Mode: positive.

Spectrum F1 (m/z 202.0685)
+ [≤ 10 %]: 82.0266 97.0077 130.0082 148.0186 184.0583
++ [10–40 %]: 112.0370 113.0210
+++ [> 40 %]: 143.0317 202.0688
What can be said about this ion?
C6H13NNaO5+; most likely C6H13NO5 as [M+Na]+. No structure assigned. Class: Organooxygen compounds. (p = 0.99). Observed at 42 s.
Possible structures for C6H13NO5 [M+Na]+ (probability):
- Glucosamine, NC1C(O)OC(CO)C(O)C1O 0.30
- 2-amino-3,4,5,6-tetrahydroxyhexanal, NC(C=O)C(O)C(O)C(O)CO 0.10
- 6-iminohexane-1,2,3,4,5-pentol, N=CC(O)C(O)C(O)C(O)CO 0.03
- other 0.57
Annotated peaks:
- m/z 112.0370 C3H7NNaO2+ (loss of C3H6O3)
- m/z 113.0210 C3H6NaO3+ (loss of C3H7NO2)
- m/z 143.0317 C4H8NaO4+ (loss of C2H5NO)
- m/z 202.0688 C6H13NNaO5+ precursor

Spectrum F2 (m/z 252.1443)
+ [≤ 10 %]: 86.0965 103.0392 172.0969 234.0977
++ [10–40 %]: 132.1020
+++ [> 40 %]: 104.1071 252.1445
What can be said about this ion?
Ion formula probably C10H22NO6+. (p = 0.80). Observed at 45 s.
Annotated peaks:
- m/z 104.1071 C5H14NO+ (loss of C5H8O5)
- m/z 132.1020 C6H14NO2+ (loss of C4H8O4)
- m/z 252.1445 C10H22NO6+ precursor

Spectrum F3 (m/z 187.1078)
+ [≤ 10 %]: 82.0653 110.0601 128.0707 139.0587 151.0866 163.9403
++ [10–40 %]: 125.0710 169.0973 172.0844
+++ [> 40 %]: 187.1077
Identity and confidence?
C8H15N2O3+; most likely C8H14N2O3 as [M+H]+. No structure assigned. (p = 0.85). Observed at 46 s.
Annotated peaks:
- m/z 82.0653 C5H8N+ (loss of C3H7NO3)
- m/z 110.0601 C6H8NO+ (loss of C2H7NO2)
- m/z 125.0710 C6H9N2O+ (loss of C2H6O2)
- m/z 128.0707 C6H10NO2+ (loss of C2H5NO)
- m/z 151.0866 C8H11N2O+ (loss of 2 H2O)
- m/z 169.0973 C8H13N2O2+ (loss of H2O)
- m/z 187.1077 C8H15N2O3+ precursor

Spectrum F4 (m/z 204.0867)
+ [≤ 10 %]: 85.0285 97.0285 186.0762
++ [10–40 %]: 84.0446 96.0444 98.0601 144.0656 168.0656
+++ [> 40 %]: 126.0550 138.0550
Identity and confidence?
Ion formula C8H14NO5+; adduct and structure open. Class: Organooxygen compounds. Possibly formed in the source. (p = 1.00). Observed at 48 s.
Annotated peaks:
- m/z 84.0446 C4H6NO+ (loss of C4H8O4)
- m/z 85.0285 C4H5O2+ (loss of C4H9NO3)
- m/z 96.0444 C5H6NO+ (loss of C3H8O4)
- m/z 97.0285 C5H5O2+ (loss of C3H9NO3)
- m/z 98.0601 C5H8NO+ (loss of C3H6O4)
- m/z 126.0550 C6H8NO2+ (loss of C2H6O3)
- m/z 138.0550 C7H8NO2+ (loss of CH6O3)
- m/z 144.0656 C6H10NO3+ (loss of C2H4O2)
- m/z 168.0656 C8H10NO3+ (loss of 2 H2O)
- m/z 186.0762 C8H12NO4+ (loss of H2O)

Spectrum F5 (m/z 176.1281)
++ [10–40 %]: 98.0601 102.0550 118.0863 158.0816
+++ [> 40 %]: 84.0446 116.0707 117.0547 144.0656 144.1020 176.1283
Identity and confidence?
Ion formula C8H18NO3+; adduct and structure open. (p = 1.00). Observed at 48 s.
Annotated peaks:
- m/z 84.0446 C4H6NO+ (loss of C4H12O2)
- m/z 98.0601 C5H8NO+ (loss of C3H10O2)
- m/z 102.0550 C4H8NO2+ (loss of C4H10O)
- m/z 116.0707 C5H10NO2+ (loss of C3H8O)
- m/z 117.0547 C5H9O3+ (loss of C3H9N)
- m/z 118.0863 C5H12NO2+ (loss of C3H6O)
- m/z 144.1020 C7H14NO2+ (loss of CH4O)
- m/z 176.1283 C8H18NO3+ precursor

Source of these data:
MS platform: Q Exactive
Study design: Dissolved organic matter samples were analysed by LC-MS/MS as part of an inter-laboratory comparison. Sample types appear to be A, M and mixtures of A with M at different proportions, with triplicate runs.
Preparation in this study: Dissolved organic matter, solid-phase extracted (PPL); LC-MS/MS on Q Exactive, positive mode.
Method: Q Exactive, positive mode, MS2
Material: dissolved organic matter
Dataset: DOM Interlab-LCMS Lab1
MassIVE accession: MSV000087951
